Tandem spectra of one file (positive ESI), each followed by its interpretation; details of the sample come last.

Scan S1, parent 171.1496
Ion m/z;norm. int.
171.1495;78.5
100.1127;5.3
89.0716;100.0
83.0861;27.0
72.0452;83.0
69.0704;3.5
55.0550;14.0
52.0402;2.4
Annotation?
Ion C9H19N2O+, likely [M+H]+ of C9H18N2O; structure open. RT 720 s.
Possible structures for C9H18N2O [M+H]+ (probability): 3-Cyclohexyl-1,1-dimethylurea, CN(C)C(=O)NC1CCCCC1 (28%); other (72%)
Assigned peaks: 55.0550 = C4H7+; 72.0452 = C3H6NO+ (loss of C6H13N); 83.0861 = C6H11+ (loss of C3H8N2O); 89.0716 = C3H9N2O+ (loss of C6H10); 100.1127 = C6H14N+ (loss of C3H5NO); 171.1495 = C9H19N2O+ precursor

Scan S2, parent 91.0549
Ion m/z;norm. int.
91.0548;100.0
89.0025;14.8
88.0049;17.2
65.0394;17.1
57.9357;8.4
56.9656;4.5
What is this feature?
Not annotated. RT 713 s.

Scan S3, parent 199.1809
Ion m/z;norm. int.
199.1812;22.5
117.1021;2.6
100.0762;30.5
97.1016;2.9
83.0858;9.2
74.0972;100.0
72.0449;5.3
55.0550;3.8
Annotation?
Ion C11H23N2O+, likely [M+H]+ of C11H22N2O; structure open. Likely class: Organic carbonic acids and derivatives. RT 685 s.
Possible structures for C11H22N2O [M+H]+ (probability): 3-cyclohexyl-1,1-diethylurea, CCN(CC)C(=O)NC1CCCCC1 (20%); other (80%)
Assigned peaks: 72.0449 = C3H6NO+; 74.0972 = C4H12N+; 83.0858 = C6H11+; 100.0762 = C5H10NO+ (loss of C6H13N); 199.1812 = C11H23N2O+ precursor

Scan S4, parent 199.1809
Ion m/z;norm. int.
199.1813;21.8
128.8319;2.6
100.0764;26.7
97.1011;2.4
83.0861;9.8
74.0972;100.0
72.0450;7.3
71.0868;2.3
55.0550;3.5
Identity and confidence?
Ion C11H23N2O+, likely [M+H]+ of C11H22N2O; structure open. Likely class: Organic carbonic acids and derivatives. RT 698 s.
Possible structures for C11H22N2O [M+H]+ (probability): 3-cyclohexyl-1,1-diethylurea, CCN(CC)C(=O)NC1CCCCC1 (20%); other (80%)
Assigned peaks: 72.0450 = C3H6NO+; 74.0972 = C4H12N+; 83.0861 = C6H11+; 100.0764 = C5H10NO+ (loss of C6H13N); 199.1813 = C11H23N2O+ precursor

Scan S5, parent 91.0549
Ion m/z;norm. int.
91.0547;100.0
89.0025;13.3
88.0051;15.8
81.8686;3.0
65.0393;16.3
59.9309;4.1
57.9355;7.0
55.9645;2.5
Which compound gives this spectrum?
No confident match or formula. RT 683 s.

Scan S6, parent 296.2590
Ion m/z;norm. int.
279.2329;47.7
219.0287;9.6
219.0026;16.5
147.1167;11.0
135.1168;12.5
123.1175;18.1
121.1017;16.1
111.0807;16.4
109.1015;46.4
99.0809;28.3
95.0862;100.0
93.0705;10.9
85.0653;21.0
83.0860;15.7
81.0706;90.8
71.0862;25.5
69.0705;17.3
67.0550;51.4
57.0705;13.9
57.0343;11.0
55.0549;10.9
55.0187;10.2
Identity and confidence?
The ion is C18H34NO2+. RT 687 s.
Assigned peaks: 55.0187 = C3H3O+; 55.0549 = C4H7+; 57.0343 = C3H5O+; 57.0705 = C4H9+; 67.0550 = C5H7+; 69.0705 = C5H9+; 71.0862 = C5H11+; 81.0706 = C6H9+; 83.0860 = C6H11+; 85.0653 = C5H9O+; 93.0705 = C7H9+; 95.0862 = C7H11+; 99.0809 = C6H11O+; 109.1015 = C8H13+; 111.0807 = C7H11O+; 121.1017 = C9H13+; 123.1175 = C9H15+; 135.1168 = C10H15+; 147.1167 = C11H15+; 279.2329 = C18H31O2+ (loss of NH3)

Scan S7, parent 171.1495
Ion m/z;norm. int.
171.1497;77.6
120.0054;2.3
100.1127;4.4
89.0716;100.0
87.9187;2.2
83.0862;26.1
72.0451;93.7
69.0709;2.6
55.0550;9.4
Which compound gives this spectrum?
Ion C9H19N2O+, likely [M+H]+ of C9H18N2O; structure open. RT 692 s.
Possible structures for C9H18N2O [M+H]+ (probability): 3-Cyclohexyl-1,1-dimethylurea, CN(C)C(=O)NC1CCCCC1 (28%); other (72%)
Assigned peaks: 55.0550 = C4H7+; 72.0451 = C3H6NO+ (loss of C6H13N); 83.0862 = C6H11+ (loss of C3H8N2O); 89.0716 = C3H9N2O+ (loss of C6H10); 100.1127 = C6H14N+ (loss of C3H5NO); 171.1497 = C9H19N2O+ precursor

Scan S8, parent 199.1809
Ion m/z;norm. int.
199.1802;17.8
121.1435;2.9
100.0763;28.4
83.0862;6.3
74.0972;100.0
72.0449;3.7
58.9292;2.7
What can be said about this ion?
Ion C11H23N2O+, likely [M+H]+ of C11H22N2O; structure open. Likely class: Organic carbonic acids and derivatives. RT 709 s.
Possible structures for C11H22N2O [M+H]+ (probability): 3-cyclohexyl-1,1-diethylurea, CCN(CC)C(=O)NC1CCCCC1 (20%); other (80%)
Assigned peaks: 74.0972 = C4H12N+; 83.0862 = C6H11+; 100.0763 = C5H10NO+ (loss of C6H13N); 199.1802 = C11H23N2O+ precursor

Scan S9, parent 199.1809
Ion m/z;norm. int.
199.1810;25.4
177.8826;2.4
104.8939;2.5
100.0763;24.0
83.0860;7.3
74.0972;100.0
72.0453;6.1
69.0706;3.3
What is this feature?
Ion C11H23N2O+, likely [M+H]+ of C11H22N2O; structure open. Likely class: Organic carbonic acids and derivatives. RT 715 s.
Possible structures for C11H22N2O [M+H]+ (probability): 3-cyclohexyl-1,1-diethylurea, CCN(CC)C(=O)NC1CCCCC1 (20%); other (80%)
Assigned peaks: 72.0453 = C3H6NO+; 74.0972 = C4H12N+; 83.0860 = C6H11+; 100.0763 = C5H10NO+ (loss of C6H13N); 199.1810 = C11H23N2O+ precursor

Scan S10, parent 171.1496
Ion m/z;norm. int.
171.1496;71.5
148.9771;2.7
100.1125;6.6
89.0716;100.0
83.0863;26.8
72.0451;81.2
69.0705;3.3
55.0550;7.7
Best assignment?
Ion C9H19N2O+, likely [M+H]+ of C9H18N2O; structure open. RT 676 s.
Possible structures for C9H18N2O [M+H]+ (probability): 3-Cyclohexyl-1,1-dimethylurea, CN(C)C(=O)NC1CCCCC1 (28%); other (72%)
Assigned peaks: 55.0550 = C4H7+; 72.0451 = C3H6NO+ (loss of C6H13N); 83.0863 = C6H11+ (loss of C3H8N2O); 89.0716 = C3H9N2O+ (loss of C6H10); 100.1125 = C6H14N+ (loss of C3H5NO); 171.1496 = C9H19N2O+ precursor

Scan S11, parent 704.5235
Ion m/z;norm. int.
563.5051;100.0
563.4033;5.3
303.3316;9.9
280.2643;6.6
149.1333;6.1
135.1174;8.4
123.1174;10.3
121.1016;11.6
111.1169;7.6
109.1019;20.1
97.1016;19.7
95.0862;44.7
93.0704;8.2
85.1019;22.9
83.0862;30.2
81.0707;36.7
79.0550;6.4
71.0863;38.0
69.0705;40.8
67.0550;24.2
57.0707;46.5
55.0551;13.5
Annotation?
phosphatidylethanolamine; PE 33:1; C38H74NO8P; [M+H]+. RT 725 s.
Assigned peaks: 55.0551 = C4H7+; 57.0707 = C4H9+; 67.0550 = C5H7+; 69.0705 = C5H9+; 71.0863 = C5H11+; 79.0550 = C6H7+; 81.0707 = C6H9+; 83.0862 = C6H11+; 85.1019 = C6H13+; 93.0704 = C7H9+; 95.0862 = C7H11+; 97.1016 = C7H13+; 109.1019 = C8H13+; 111.1169 = C8H15+; 121.1016 = C9H13+; 123.1174 = C9H15+; 135.1174 = C10H15+; 149.1333 = C11H17+; 280.2643 = C18H34NO+; 563.5051 = C36H67O4+

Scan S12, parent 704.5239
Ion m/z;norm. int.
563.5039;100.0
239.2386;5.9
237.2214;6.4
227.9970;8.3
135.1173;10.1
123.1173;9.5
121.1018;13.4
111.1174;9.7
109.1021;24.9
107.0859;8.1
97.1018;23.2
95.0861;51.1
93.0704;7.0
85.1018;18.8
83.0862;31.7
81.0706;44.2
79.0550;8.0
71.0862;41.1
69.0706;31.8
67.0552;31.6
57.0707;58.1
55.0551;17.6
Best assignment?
Level 3: PE 33:1 | C38H74NO8P | [M+H]+. RT 719 s.
Assigned peaks: 55.0551 = C4H7+; 57.0707 = C4H9+; 67.0552 = C5H7+; 69.0706 = C5H9+; 71.0862 = C5H11+; 79.0550 = C6H7+; 81.0706 = C6H9+; 83.0862 = C6H11+; 85.1018 = C6H13+; 93.0704 = C7H9+; 95.0861 = C7H11+; 97.1018 = C7H13+; 107.0859 = C8H11+; 109.1021 = C8H13+; 111.1174 = C8H15+; 121.1018 = C9H13+; 123.1173 = C9H15+; 135.1173 = C10H15+; 239.2386 = C16H31O+

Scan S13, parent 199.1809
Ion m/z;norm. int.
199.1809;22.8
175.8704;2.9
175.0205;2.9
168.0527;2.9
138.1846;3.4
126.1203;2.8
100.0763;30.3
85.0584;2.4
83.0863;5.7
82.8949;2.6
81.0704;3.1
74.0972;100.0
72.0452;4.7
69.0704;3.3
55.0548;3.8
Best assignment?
Ion C11H23N2O+, likely [M+H]+ of C11H22N2O; structure open. Likely class: Organic carbonic acids and derivatives. RT 678 s.
Possible structures for C11H22N2O [M+H]+ (probability): 3-cyclohexyl-1,1-diethylurea, CCN(CC)C(=O)NC1CCCCC1 (20%); other (80%)
Assigned peaks: 72.0452 = C3H6NO+; 74.0972 = C4H12N+; 83.0863 = C6H11+; 100.0763 = C5H10NO+ (loss of C6H13N); 199.1809 = C11H23N2O+ precursor

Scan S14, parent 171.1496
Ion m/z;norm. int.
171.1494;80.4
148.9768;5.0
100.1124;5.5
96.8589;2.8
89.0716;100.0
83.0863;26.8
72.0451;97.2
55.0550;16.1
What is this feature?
Ion C9H19N2O+, likely [M+H]+ of C9H18N2O; structure open. RT 687 s.
Possible structures for C9H18N2O [M+H]+ (probability): 3-Cyclohexyl-1,1-dimethylurea, CN(C)C(=O)NC1CCCCC1 (28%); other (72%)
Assigned peaks: 55.0550 = C4H7+; 72.0451 = C3H6NO+ (loss of C6H13N); 83.0863 = C6H11+ (loss of C3H8N2O); 89.0716 = C3H9N2O+ (loss of C6H10); 100.1124 = C6H14N+ (loss of C3H5NO); 171.1494 = C9H19N2O+ precursor

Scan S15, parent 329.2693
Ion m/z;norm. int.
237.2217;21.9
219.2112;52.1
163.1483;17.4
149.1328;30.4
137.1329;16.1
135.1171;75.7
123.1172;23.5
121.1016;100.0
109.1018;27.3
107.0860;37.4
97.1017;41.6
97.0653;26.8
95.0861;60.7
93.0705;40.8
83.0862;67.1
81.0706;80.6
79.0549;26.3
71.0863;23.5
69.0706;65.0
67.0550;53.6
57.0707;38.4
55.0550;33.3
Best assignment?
[M+H]+ of MG 16:1, C19H36O4. RT 680 s.
Assigned peaks: 55.0550 = C4H7+; 57.0707 = C4H9+; 67.0550 = C5H7+; 69.0706 = C5H9+; 71.0863 = C5H11+; 79.0549 = C6H7+; 81.0706 = C6H9+; 83.0862 = C6H11+; 93.0705 = C7H9+; 95.0861 = C7H11+; 97.0653 = C6H9O+; 97.1017 = C7H13+; 107.0860 = C8H11+; 109.1018 = C8H13+; 121.1016 = C9H13+; 123.1172 = C9H15+; 135.1171 = C10H15+; 137.1329 = C10H17+; 149.1328 = C11H17+; 163.1483 = C12H19+; 219.2112 = C16H27+; 237.2217 = C16H29O+ (loss of C3H8O3)

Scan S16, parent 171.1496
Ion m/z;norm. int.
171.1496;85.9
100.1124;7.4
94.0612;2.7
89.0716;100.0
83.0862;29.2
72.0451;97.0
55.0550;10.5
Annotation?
Ion C9H19N2O+, likely [M+H]+ of C9H18N2O; structure open. RT 709 s.
Possible structures for C9H18N2O [M+H]+ (probability): 3-Cyclohexyl-1,1-dimethylurea, CN(C)C(=O)NC1CCCCC1 (28%); other (72%)
Assigned peaks: 55.0550 = C4H7+; 72.0451 = C3H6NO+ (loss of C6H13N); 83.0862 = C6H11+ (loss of C3H8N2O); 89.0716 = C3H9N2O+ (loss of C6H10); 100.1124 = C6H14N+ (loss of C3H5NO); 171.1496 = C9H19N2O+ precursor

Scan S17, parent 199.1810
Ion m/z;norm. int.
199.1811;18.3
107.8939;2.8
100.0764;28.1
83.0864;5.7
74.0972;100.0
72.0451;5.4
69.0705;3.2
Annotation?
Ion C11H23N2O+, likely [M+H]+ of C11H22N2O; structure open. Likely class: Organic carbonic acids and derivatives. RT 720 s.
Possible structures for C11H22N2O [M+H]+ (probability): 3-cyclohexyl-1,1-diethylurea, CCN(CC)C(=O)NC1CCCCC1 (20%); other (80%)
Assigned peaks: 72.0451 = C3H6NO+; 74.0972 = C4H12N+; 83.0864 = C6H11+; 100.0764 = C5H10NO+ (loss of C6H13N); 199.1811 = C11H23N2O+ precursor

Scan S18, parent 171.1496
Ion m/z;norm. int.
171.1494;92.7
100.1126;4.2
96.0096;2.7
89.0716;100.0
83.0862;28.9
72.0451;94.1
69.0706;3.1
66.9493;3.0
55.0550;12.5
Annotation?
Ion C9H19N2O+, likely [M+H]+ of C9H18N2O; structure open. RT 681 s.
Possible structures for C9H18N2O [M+H]+ (probability): 3-Cyclohexyl-1,1-dimethylurea, CN(C)C(=O)NC1CCCCC1 (28%); other (72%)
Assigned peaks: 55.0550 = C4H7+; 72.0451 = C3H6NO+ (loss of C6H13N); 83.0862 = C6H11+ (loss of C3H8N2O); 89.0716 = C3H9N2O+ (loss of C6H10); 100.1126 = C6H14N+ (loss of C3H5NO); 171.1494 = C9H19N2O+ precursor

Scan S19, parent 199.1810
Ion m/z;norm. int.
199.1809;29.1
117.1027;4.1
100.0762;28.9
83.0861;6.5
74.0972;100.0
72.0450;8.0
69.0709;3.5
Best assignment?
Ion C11H23N2O+, likely [M+H]+ of C11H22N2O; structure open. Likely class: Organic carbonic acids and derivatives. RT 703 s.
Possible structures for C11H22N2O [M+H]+ (probability): 3-cyclohexyl-1,1-diethylurea, CCN(CC)C(=O)NC1CCCCC1 (20%); other (80%)
Assigned peaks: 72.0450 = C3H6NO+; 74.0972 = C4H12N+; 83.0861 = C6H11+; 100.0762 = C5H10NO+ (loss of C6H13N); 117.1027 = C5H13N2O+ (loss of C6H10); 199.1809 = C11H23N2O+ precursor

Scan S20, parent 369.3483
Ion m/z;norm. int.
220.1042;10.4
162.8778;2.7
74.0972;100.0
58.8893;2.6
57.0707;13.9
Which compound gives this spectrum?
The ion is C22H45N2O2+. RT 693 s.
Assigned peaks: 57.0707 = C4H9+; 74.0972 = C4H12N+

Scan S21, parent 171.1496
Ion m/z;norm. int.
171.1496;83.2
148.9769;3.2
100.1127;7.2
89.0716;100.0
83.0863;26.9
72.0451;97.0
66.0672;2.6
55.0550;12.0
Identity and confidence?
Ion C9H19N2O+, likely [M+H]+ of C9H18N2O; structure open. RT 703 s.
Possible structures for C9H18N2O [M+H]+ (probability): 3-Cyclohexyl-1,1-dimethylurea, CN(C)C(=O)NC1CCCCC1 (28%); other (72%)
Assigned peaks: 55.0550 = C4H7+; 72.0451 = C3H6NO+ (loss of C6H13N); 83.0863 = C6H11+ (loss of C3H8N2O); 89.0716 = C3H9N2O+ (loss of C6H10); 100.1127 = C6H14N+ (loss of C3H5NO); 171.1496 = C9H19N2O+ precursor

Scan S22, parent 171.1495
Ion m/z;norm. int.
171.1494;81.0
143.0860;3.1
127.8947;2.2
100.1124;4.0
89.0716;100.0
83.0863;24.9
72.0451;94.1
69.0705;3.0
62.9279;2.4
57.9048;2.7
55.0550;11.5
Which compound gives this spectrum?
Ion C9H19N2O+, likely [M+H]+ of C9H18N2O; structure open. RT 714 s.
Possible structures for C9H18N2O [M+H]+ (probability): 3-Cyclohexyl-1,1-dimethylurea, CN(C)C(=O)NC1CCCCC1 (28%); other (72%)
Assigned peaks: 55.0550 = C4H7+; 72.0451 = C3H6NO+ (loss of C6H13N); 83.0863 = C6H11+ (loss of C3H8N2O); 89.0716 = C3H9N2O+ (loss of C6H10); 100.1124 = C6H14N+ (loss of C3H5NO); 171.1494 = C9H19N2O+ precursor

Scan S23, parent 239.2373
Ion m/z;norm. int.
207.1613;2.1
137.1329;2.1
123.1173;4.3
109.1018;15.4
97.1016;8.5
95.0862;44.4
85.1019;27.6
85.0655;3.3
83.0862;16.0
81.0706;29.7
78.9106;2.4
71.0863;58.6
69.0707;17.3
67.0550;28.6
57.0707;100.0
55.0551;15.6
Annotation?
The ion is C16H31O+. Likely class: Fatty Acyls. RT 708 s.
Assigned peaks: 55.0551 = C4H7+; 57.0707 = C4H9+; 67.0550 = C5H7+; 69.0707 = C5H9+; 71.0863 = C5H11+; 81.0706 = C6H9+; 83.0862 = C6H11+; 85.1019 = C6H13+; 95.0862 = C7H11+; 97.1016 = C7H13+; 109.1018 = C8H13+; 123.1173 = C9H15+

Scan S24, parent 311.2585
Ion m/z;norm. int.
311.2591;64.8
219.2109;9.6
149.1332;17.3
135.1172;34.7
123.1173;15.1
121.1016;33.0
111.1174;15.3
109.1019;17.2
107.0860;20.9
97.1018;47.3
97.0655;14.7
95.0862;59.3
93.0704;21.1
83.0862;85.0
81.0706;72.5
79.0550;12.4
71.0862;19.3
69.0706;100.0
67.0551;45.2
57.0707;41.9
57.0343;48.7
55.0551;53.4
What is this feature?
The ion is C19H35O3+. Likely class: Glycerolipids. RT 686 s.
Assigned peaks: 55.0551 = C4H7+; 57.0343 = C3H5O+; 57.0707 = C4H9+; 67.0551 = C5H7+; 69.0706 = C5H9+; 71.0862 = C5H11+; 79.0550 = C6H7+; 81.0706 = C6H9+; 83.0862 = C6H11+; 93.0704 = C7H9+; 95.0862 = C7H11+; 97.0655 = C6H9O+; 97.1018 = C7H13+; 107.0860 = C8H11+; 109.1019 = C8H13+; 111.1174 = C8H15+; 121.1016 = C9H13+; 123.1173 = C9H15+; 135.1172 = C10H15+; 149.1332 = C11H17+; 219.2109 = C16H27+ (loss of C3H8O3); 311.2591 = C19H35O3+ precursor

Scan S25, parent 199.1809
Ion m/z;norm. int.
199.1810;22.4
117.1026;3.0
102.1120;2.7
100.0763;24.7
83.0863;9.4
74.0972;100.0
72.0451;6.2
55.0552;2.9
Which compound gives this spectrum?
Ion C11H23N2O+, likely [M+H]+ of C11H22N2O; structure open. Likely class: Organic carbonic acids and derivatives. RT 692 s.
Possible structures for C11H22N2O [M+H]+ (probability): 3-cyclohexyl-1,1-diethylurea, CCN(CC)C(=O)NC1CCCCC1 (20%); other (80%)
Assigned peaks: 72.0451 = C3H6NO+; 74.0972 = C4H12N+; 83.0863 = C6H11+; 100.0763 = C5H10NO+ (loss of C6H13N); 199.1810 = C11H23N2O+ precursor

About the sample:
Species: Synechococcus elongatus
Instrument: Q Exactive HF
Genotype: wild type
Treatment: CutA protein flow injection
Extract: 80% methanol
Data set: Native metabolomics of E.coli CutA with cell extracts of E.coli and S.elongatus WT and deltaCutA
